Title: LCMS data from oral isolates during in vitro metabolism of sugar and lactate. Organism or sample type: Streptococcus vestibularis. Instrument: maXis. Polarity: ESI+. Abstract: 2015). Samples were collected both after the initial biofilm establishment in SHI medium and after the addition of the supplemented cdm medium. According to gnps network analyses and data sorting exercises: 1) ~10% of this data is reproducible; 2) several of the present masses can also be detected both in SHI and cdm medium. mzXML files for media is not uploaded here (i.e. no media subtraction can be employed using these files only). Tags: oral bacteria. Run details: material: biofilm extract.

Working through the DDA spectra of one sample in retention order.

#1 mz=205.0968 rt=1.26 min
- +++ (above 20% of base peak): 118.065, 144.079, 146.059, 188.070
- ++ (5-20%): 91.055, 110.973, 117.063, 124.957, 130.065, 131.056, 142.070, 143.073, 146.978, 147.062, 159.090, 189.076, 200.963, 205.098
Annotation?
Level 3: C11H12N2O2 | [M+H]+ | Tryptophan or isomer | NC(Cc1c[nH]c2ccccc12)C(=O)O Could also be O=C(O)CNCc1c[nH]c2ccccc12. Compound class: Indoles and derivatives.

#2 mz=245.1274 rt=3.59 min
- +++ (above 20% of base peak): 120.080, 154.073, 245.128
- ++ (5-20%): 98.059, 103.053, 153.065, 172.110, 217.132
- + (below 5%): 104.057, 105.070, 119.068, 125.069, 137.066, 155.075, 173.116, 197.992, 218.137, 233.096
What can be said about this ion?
Composition C14H17N2O2+; not identified further. Class: Carboxylic acids and derivatives.

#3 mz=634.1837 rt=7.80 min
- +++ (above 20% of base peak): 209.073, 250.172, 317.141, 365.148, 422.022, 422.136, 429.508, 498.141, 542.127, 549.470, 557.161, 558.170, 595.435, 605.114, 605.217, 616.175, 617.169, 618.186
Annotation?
Level 4: C24H30F2N5O13+.

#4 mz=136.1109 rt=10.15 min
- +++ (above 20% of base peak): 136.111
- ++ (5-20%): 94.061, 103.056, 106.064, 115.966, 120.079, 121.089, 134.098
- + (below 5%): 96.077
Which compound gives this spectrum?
Composition C9H14N+; not identified further.

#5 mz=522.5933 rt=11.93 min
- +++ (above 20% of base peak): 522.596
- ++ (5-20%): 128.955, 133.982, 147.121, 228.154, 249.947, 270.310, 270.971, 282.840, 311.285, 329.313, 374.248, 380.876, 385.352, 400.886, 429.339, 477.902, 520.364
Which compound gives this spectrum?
Unassigned.

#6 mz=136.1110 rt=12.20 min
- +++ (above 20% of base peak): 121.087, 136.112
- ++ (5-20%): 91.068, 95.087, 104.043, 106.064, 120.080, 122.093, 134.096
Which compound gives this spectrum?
Composition C9H14N+; not identified further.

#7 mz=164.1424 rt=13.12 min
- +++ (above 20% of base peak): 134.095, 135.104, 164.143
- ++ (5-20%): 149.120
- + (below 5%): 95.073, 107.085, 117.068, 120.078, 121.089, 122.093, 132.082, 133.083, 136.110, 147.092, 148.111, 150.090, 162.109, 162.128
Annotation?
Ion C11H18N+, likely [M+H]+ of C11H17N; structure open.

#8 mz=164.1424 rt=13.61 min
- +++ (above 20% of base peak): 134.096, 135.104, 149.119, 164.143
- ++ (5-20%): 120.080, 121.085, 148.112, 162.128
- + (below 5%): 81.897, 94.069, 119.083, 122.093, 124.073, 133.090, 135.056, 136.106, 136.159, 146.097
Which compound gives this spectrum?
Ion C11H18N+, likely [M+H]+ of C11H17N; structure open. Class: Pyridines and derivatives.
